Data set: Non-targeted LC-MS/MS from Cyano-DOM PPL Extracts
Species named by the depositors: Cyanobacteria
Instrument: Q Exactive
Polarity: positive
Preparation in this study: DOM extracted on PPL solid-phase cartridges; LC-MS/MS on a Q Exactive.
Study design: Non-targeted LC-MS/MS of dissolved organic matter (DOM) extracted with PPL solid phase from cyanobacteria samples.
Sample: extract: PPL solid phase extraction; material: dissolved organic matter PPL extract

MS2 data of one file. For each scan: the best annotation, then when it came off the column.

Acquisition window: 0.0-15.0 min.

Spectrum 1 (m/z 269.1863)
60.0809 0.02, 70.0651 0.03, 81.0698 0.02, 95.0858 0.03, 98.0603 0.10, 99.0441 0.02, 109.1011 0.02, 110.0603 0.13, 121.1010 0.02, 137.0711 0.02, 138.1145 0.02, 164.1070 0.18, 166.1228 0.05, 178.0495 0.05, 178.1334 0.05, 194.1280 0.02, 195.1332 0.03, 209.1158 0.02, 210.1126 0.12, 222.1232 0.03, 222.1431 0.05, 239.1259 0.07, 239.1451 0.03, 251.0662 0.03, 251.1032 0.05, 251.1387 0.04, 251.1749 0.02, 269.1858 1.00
Ion formula C14H25N2O3+; adduct and structure open. (p = 0.94). Observed at 139 s.
Peaks:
- 60.0809: C3H10N+
- 70.0651: C4H8N+
- 81.0698: C6H9+
- 95.0858: C7H11+
- 98.0603: C5H8NO+
- 99.0441: C5H7O2+
- 109.1011: C8H13+
- 110.0603: C6H8NO+
- 121.1010: C9H13+
- 137.0711: C7H9N2O+
- 164.1070: C10H14NO+
- 166.1228: C10H16NO+
- 210.1126: C11H16NO3+
- 251.1749: C14H23N2O2+
- 269.1858: C14H25N2O3+ (precursor)

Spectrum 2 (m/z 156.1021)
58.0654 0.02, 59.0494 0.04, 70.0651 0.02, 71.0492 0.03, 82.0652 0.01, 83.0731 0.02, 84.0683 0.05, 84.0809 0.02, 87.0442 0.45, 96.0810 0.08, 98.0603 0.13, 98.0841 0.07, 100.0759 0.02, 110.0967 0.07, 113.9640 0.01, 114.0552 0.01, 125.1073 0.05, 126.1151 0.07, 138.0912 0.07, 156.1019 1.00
C8H14NO2+; most likely C8H13NO2 as [M+H]+. No structure assigned. (p = 0.74). Observed at 63 s.
Peaks:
- 58.0654: C3H8N+
- 59.0494: C3H7O+
- 70.0651: C4H8N+
- 71.0492: C4H7O+
- 84.0809: C5H10N+
- 87.0442: C4H7O2+
- 96.0810: C6H10N+
- 98.0603: C5H8NO+
- 110.0967: C7H12N+
- 138.0912: C8H12NO+
- 156.1019: C8H14NO2+ (precursor)

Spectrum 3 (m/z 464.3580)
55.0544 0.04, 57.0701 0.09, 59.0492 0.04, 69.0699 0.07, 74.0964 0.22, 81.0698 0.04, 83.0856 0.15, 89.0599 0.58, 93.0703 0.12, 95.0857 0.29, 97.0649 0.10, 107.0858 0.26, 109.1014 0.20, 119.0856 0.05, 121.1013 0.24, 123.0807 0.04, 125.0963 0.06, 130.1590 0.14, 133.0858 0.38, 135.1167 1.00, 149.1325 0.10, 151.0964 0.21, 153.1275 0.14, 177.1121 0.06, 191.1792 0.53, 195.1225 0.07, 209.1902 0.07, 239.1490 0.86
Ion formula C24H50NO7+; adduct and structure open. (p = 0.90). Observed at 422 s.
Peaks:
- 57.0701: C4H9+
- 59.0492: C3H7O+
- 69.0699: C5H9+
- 83.0856: C6H11+
- 93.0703: C7H9+
- 95.0857: C7H11+
- 97.0649: C6H9O+
- 107.0858: C8H11+
- 109.1014: C8H13+
- 119.0856: C9H11+
- 121.1013: C9H13+
- 125.0963: C8H13O+
- 135.1167: C10H15+
- 149.1325: C11H17+
- 151.0964: C6H15O4+
- 153.1275: C10H17O+
- 191.1792: C14H23+
- 195.1225: C8H19O5+
- 209.1902: C14H25O+
- 239.1490: C10H23O6+

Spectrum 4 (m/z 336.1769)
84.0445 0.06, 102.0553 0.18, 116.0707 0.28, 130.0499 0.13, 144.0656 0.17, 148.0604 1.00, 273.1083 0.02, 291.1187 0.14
C13H26N3O7+; most likely C13H22N2O7 as [M+NH4]+. No structure assigned. Class: Carboxylic acids and derivatives. (p = 0.96). Observed at 129 s.
Peaks:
- 84.0445: C4H6NO+
- 102.0553: C4H8NO2+
- 116.0707: C5H10NO2+
- 130.0499: C5H8NO3+
- 144.0656: C6H10NO3+
- 148.0604: C5H10NO4+
- 291.1187: C11H19N2O7+

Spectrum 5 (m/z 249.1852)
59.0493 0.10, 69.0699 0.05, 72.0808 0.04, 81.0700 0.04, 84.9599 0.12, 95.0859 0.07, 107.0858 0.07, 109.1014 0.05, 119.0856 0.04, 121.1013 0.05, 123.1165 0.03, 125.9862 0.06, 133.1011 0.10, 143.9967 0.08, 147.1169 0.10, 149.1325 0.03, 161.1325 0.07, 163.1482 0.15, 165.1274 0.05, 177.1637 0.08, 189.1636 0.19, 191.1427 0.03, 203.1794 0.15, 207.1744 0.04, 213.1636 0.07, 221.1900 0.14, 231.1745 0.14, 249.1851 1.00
Ion formula C16H25O2+; adduct and structure open. (p = 1.00). Observed at 388 s.
Peaks:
- 59.0493: C3H7O+
- 69.0699: C5H9+
- 81.0700: C6H9+
- 95.0859: C7H11+
- 107.0858: C8H11+
- 109.1014: C8H13+
- 119.0856: C9H11+
- 121.1013: C9H13+
- 123.1165: C9H15+
- 133.1011: C10H13+
- 147.1169: C11H15+
- 149.1325: C11H17+
- 161.1325: C12H17+
- 163.1482: C12H19+
- 165.1274: C11H17O+
- 177.1637: C13H21+
- 189.1636: C14H21+
- 191.1427: C13H19O+
- 203.1794: C15H23+
- 207.1744: C14H23O+
- 213.1636: C16H21+
- 221.1900: C15H25O+
- 231.1745: C16H23O+
- 249.1851: C16H25O2+ (precursor)

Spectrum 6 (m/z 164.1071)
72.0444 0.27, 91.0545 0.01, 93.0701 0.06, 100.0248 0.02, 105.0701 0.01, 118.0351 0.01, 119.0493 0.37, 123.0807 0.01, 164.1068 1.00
C10H14NO+; most likely C10H13NO as [M+H]+. No structure assigned. (p = 0.98). Observed at 282 s.
Peaks:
- 72.0444: C3H6NO+
- 93.0701: C7H9+
- 119.0493: C8H7O+
- 164.1068: C10H14NO+ (precursor)
Candidates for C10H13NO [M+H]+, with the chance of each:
- N,N,4-trimethylbenzamide, Cc1ccc(C(=O)N(C)C)cc1, p=9%
- n,n,3-trimethylbenzamide, Cc1cccc(C(=O)N(C)C)c1, p=8%
- N,N-dimethylcyclohepta-2,4,6-triene-1-carboxamide, CN(C)C(=O)C1C=CC=CC=C1, p=4%
- other, p=79%

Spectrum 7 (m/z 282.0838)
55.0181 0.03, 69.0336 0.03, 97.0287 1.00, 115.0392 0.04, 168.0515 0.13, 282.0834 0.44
C10H12N5O5+; most likely C10H11N5O5 as [M+H]+. No structure assigned. (p = 0.89). Observed at 79 s.
Peaks:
- 97.0287: C5H5O2+
- 168.0515: C5H6N5O2+
- 282.0834: C10H12N5O5+ (precursor)
Candidates, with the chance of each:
- Nc1nc2c(nc3n2C2OC(CO3)C(O)C2O)c(=O)[nH]1 as [M+H]+, p=17%
- 8-hydroxyguanosine, Nc1nc2c([nH]c(=O)n2C2OC(CO)C(O)C2O)c(=O)[nH]1 as [M+H-H2O]+, p=14%
- other, p=69%

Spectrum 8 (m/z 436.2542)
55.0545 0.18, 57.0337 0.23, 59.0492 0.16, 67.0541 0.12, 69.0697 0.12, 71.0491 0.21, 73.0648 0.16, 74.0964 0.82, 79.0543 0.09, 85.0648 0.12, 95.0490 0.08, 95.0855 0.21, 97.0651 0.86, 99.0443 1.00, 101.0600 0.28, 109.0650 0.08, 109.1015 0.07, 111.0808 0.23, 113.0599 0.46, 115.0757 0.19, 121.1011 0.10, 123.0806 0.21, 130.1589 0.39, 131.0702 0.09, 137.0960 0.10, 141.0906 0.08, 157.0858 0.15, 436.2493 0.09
Ion formula C20H38NO9+; adduct and structure open. (p = 0.96). Observed at 385 s.
Peaks:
- 55.0545: C4H7+
- 57.0337: C3H5O+
- 59.0492: C3H7O+
- 67.0541: C5H7+
- 69.0697: C5H9+
- 71.0491: C4H7O+
- 73.0648: C4H9O+
- 79.0543: C6H7+
- 85.0648: C5H9O+
- 95.0490: C6H7O+
- 95.0855: C7H11+
- 97.0651: C6H9O+
- 99.0443: C5H7O2+
- 101.0600: C5H9O2+
- 109.0650: C7H9O+
- 109.1015: C8H13+
- 111.0808: C7H11O+
- 113.0599: C6H9O2+
- 115.0757: C6H11O2+
- 121.1011: C9H13+
- 123.0806: C8H11O+
- 131.0702: C6H11O3+
- 137.0960: C9H13O+
- 141.0906: C8H13O2+
- 157.0858: C8H13O3+
- 436.2493: C20H38NO9+ (precursor)

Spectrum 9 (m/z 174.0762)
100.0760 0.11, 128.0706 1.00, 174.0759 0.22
C7H12NO4+; most likely C7H11NO4 as [M+H]+. No structure assigned. Class: Carboxylic acids and derivatives. (p = 0.91). Observed at 125 s.
Peaks:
- 100.0760: C5H10NO+
- 128.0706: C6H10NO2+
- 174.0759: C7H12NO4+ (precursor)

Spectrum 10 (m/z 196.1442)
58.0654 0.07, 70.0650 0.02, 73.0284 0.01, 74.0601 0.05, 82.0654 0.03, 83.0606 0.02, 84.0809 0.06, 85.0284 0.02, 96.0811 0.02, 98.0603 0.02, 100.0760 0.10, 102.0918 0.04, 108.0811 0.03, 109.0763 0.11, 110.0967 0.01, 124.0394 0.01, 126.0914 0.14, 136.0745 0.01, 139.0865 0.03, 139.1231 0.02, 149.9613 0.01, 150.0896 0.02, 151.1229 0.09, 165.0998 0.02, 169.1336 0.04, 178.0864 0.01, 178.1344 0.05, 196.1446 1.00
Formula only (level 4): C10H17N3O, [M+H]+. Observed at 65 s.
Peaks:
- 58.0654: C3H8N+
- 70.0650: C4H8N+
- 74.0601: C3H8NO+
- 82.0654: C5H8N+
- 83.0606: C4H7N2+
- 84.0809: C5H10N+
- 96.0811: C6H10N+
- 98.0603: C5H8NO+
- 100.0760: C5H10NO+
- 102.0918: C5H12NO+
- 108.0811: C7H10N+
- 109.0763: C6H9N2+
- 110.0967: C7H12N+
- 126.0914: C7H12NO+
- 139.0865: C7H11N2O+
- 139.1231: C8H15N2+
- 151.1229: C9H15N2+
- 169.1336: C9H17N2O+
- 178.1344: C10H16N3+
- 196.1446: C10H18N3O+ (precursor)

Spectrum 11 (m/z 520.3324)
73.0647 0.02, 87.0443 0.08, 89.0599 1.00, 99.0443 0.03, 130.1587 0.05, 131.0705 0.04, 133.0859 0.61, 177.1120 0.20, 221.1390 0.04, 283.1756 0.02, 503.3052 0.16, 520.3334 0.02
Ion formula C22H50NO12+; adduct and structure open. Class: Organooxygen compounds. (p = 0.98). Observed at 215 s.
Peaks:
- 87.0443: C4H7O2+
- 89.0599: C4H9O2+
- 133.0859: C6H13O3+
- 177.1120: C8H17O4+
- 503.3052: C22H47O12+
- 520.3334: C22H50NO12+ (precursor)

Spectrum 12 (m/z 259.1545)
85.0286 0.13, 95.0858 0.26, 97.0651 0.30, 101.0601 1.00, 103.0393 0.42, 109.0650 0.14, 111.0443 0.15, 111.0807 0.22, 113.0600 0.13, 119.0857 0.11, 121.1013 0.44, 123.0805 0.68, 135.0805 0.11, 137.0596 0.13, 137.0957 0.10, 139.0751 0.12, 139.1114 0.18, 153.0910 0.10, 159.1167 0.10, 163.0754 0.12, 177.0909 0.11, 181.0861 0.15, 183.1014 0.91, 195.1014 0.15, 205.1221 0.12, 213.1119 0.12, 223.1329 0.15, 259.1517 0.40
Tentative composition C13H23O5+. (p = 0.61). Observed at 206 s.
Peaks:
- 85.0286: C4H5O2+
- 95.0858: C7H11+
- 97.0651: C6H9O+
- 101.0601: C5H9O2+
- 103.0393: C4H7O3+
- 109.0650: C7H9O+
- 111.0443: C6H7O2+
- 111.0807: C7H11O+
- 113.0600: C6H9O2+
- 119.0857: C9H11+
- 121.1013: C9H13+
- 123.0805: C8H11O+
- 135.0805: C9H11O+
- 137.0596: C8H9O2+
- 137.0957: C9H13O+
- 139.0751: C8H11O2+
- 139.1114: C9H15O+
- 153.0910: C9H13O2+
- 159.1167: C12H15+
- 163.0754: C10H11O2+
- 177.0909: C11H13O2+
- 181.0861: C10H13O3+
- 183.1014: C10H15O3+
- 195.1014: C11H15O3+
- 205.1221: C13H17O2+
- 213.1119: C11H17O4+
- 223.1329: C13H19O3+
- 259.1517: C13H23O5+ (precursor)

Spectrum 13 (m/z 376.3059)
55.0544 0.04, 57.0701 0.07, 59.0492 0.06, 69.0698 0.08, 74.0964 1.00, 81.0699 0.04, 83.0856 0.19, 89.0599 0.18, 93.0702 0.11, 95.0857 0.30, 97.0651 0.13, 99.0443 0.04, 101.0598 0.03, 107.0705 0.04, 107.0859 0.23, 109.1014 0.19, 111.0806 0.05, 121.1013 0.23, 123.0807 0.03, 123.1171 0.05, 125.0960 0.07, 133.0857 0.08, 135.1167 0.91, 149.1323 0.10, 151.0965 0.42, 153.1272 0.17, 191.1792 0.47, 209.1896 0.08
Ion formula C20H42NO5+; adduct and structure open. (p = 0.93). Observed at 424 s.
Peaks:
- 55.0544: C4H7+
- 57.0701: C4H9+
- 59.0492: C3H7O+
- 69.0698: C5H9+
- 83.0856: C6H11+
- 93.0702: C7H9+
- 95.0857: C7H11+
- 97.0651: C6H9O+
- 99.0443: C5H7O2+
- 107.0859: C8H11+
- 109.1014: C8H13+
- 111.0806: C7H11O+
- 121.1013: C9H13+
- 123.1171: C9H15+
- 125.0960: C8H13O+
- 135.1167: C10H15+
- 149.1323: C11H17+
- 151.0965: C6H15O4+
- 153.1272: C10H17O+
- 191.1792: C14H23+

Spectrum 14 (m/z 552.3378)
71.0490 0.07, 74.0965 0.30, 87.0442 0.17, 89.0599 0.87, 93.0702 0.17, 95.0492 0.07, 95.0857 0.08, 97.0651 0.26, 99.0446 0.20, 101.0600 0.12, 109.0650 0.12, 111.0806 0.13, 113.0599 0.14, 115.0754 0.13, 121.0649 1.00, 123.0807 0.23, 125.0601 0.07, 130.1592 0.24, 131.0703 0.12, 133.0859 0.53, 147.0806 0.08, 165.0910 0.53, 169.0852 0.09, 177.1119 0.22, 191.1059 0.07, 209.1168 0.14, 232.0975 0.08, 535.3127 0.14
Ion formula C26H50NO11+; adduct and structure open. Class: Phenol ethers. (p = 1.00). Observed at 306 s.
Peaks:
- 71.0490: C4H7O+
- 87.0442: C4H7O2+
- 89.0599: C4H9O2+
- 93.0702: C7H9+
- 95.0492: C6H7O+
- 95.0857: C7H11+
- 97.0651: C6H9O+
- 99.0446: C5H7O2+
- 101.0600: C5H9O2+
- 109.0650: C7H9O+
- 111.0806: C7H11O+
- 113.0599: C6H9O2+
- 115.0754: C6H11O2+
- 121.0649: C8H9O+
- 123.0807: C8H11O+
- 125.0601: C7H9O2+
- 131.0703: C6H11O3+
- 133.0859: C6H13O3+
- 147.0806: C10H11O+
- 165.0910: C10H13O2+
- 169.0852: C9H13O3+
- 177.1119: C8H17O4+
- 191.1059: C12H15O2+
- 209.1168: C12H17O3+
- 232.0975: C13H14NO3+
- 535.3127: C26H47O11+

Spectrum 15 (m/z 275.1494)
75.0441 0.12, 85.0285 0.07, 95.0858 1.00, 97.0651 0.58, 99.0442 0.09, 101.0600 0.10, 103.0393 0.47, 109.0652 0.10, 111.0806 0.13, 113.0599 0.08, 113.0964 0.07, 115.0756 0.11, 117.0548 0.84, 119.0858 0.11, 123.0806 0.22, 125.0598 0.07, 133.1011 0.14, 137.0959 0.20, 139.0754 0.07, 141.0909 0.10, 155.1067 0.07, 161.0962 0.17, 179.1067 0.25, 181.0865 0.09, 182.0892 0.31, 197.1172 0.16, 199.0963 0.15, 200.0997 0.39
C13H23O6+; most likely C13H22O6 as [M+H]+. No structure assigned. (p = 0.94). Observed at 195 s.
Peaks:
- 75.0441: C3H7O2+
- 85.0285: C4H5O2+
- 95.0858: C7H11+
- 97.0651: C6H9O+
- 99.0442: C5H7O2+
- 101.0600: C5H9O2+
- 103.0393: C4H7O3+
- 109.0652: C7H9O+
- 111.0806: C7H11O+
- 113.0599: C6H9O2+
- 113.0964: C7H13O+
- 115.0756: C6H11O2+
- 117.0548: C5H9O3+
- 119.0858: C9H11+
- 123.0806: C8H11O+
- 125.0598: C7H9O2+
- 133.1011: C10H13+
- 137.0959: C9H13O+
- 139.0754: C8H11O2+
- 141.0909: C8H13O2+
- 155.1067: C9H15O2+
- 161.0962: C11H13O+
- 179.1067: C11H15O2+
- 181.0865: C10H13O3+
- 197.1172: C11H17O3+
- 199.0963: C10H15O4+

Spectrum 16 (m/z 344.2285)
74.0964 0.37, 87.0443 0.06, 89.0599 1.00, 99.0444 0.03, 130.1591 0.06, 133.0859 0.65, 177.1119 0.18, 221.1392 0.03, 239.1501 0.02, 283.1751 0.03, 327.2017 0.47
Ion formula C14H34NO8+; adduct and structure open. Class: Organooxygen compounds. (p = 1.00). Observed at 188 s.
Peaks:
- 87.0443: C4H7O2+
- 89.0599: C4H9O2+
- 133.0859: C6H13O3+
- 177.1119: C8H17O4+
- 327.2017: C14H31O8+
